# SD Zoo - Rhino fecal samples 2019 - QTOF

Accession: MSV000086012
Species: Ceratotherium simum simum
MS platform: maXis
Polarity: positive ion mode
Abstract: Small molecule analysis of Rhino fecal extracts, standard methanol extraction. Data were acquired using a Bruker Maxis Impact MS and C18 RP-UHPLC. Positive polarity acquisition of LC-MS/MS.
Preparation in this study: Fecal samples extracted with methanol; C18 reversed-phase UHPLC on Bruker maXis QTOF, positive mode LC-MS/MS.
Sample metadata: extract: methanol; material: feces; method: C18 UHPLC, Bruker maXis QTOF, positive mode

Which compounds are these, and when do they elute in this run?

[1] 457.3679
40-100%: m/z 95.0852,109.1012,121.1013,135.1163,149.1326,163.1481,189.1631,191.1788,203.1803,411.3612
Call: Likely formula C30H48O3 ([M+H]+, ion C30H49O3+). Class: Prenol lipids. Observed at 7.8 min.
Candidates for C30H48O3 [M+H]+, with the chance of each: Oleanolic acid, CC1(C)CCC2(C(=O)O)CCC3(C)C(=CCC4C5(C)CCC(O)C(C)(C)C5CCC43C)C2C1: 30%; Ursolic acid, CC1CCC2(C(=O)O)CCC3(C)C(=CCC4C5(C)CCC(O)C(C)(C)C5CCC43C)C2C1C: 15%; CC(C)=C1CCC2(C(=O)O)CCC3(C)C(CCC4C5(C)CCC(O)C(C)(C)C5CCC43C)C12: 8%; 28-oxoallobetulin, CC1(C)CCC23CCC4(C)C(CCC5C6(C)CCC(O)C(C)(C)C6CCC54C)C2C1OC3=O: 4%; Maprounic acid, CC1(C)CCC2(C(=O)O)CC=C3C(C)(CCC4C3(C)CCC3C(C)(C)C(O)CCC43C)C2C1: 3%; something else: 40%
Fragment ions: 203.1803: C15H23+; 163.1481: C12H19+; 149.1326: C11H17+; 135.1163: C10H15+; 121.1013: C9H13+; 109.1012: C8H13+; 95.0852: C7H11+

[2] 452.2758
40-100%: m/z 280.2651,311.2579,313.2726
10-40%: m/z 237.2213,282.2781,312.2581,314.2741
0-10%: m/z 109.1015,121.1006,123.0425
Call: lysophosphatidylethanolamine; LPE 16:1; C21H42NO7P; [M+H]+. The chain is known only by its carbons and double bonds. Observed at 6.3 min.
Fragment ions: 280.2651: C18H34NO+; 237.2213: C16H29O+; 121.1006: C9H13+; 109.1015: C8H13+

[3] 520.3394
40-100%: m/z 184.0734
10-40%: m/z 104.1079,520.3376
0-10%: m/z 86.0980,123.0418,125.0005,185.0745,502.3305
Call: Fragments are those of a lysophosphatidylcholine. Mass fits LPC 18:2, C26H50NO7P, as [M+H]+. The chain is known only by its carbons and double bonds. Observed at 6.3 min.
Fragment ions: 520.3376: C26H51NO7P+ precursor; 502.3305: C26H49NO6P+ loss of H2O; 184.0734: C5H15NO4P+; 125.0005: C2H6O4P+; 104.1079: C5H14NO+

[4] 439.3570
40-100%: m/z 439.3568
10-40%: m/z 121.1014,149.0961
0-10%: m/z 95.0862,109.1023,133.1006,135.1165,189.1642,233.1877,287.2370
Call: Likely formula C30H46O2 ([M+H]+, ion C30H47O2+). Class: Prenol lipids. Observed at 8.9 min.
Fragment ions: 439.3568: C30H47O2+ precursor; 287.2370: C20H31O+; 189.1642: C14H21+; 149.0961: C10H13O+; 135.1165: C10H15+; 121.1014: C9H13+; 109.1023: C8H13+; 95.0862: C7H11+

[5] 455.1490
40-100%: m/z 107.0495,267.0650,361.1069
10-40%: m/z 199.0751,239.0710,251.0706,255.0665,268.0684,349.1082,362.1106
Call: The ion is C28H23O6+. Observed at 3.8 min.
Fragment ions: 349.1082: C21H17O5+; 267.0650: C16H11O4+; 255.0665: C15H11O4+; 251.0706: C16H11O3+; 239.0710: C15H11O3+; 199.0751: C13H11O2+; 107.0495: C7H7O+
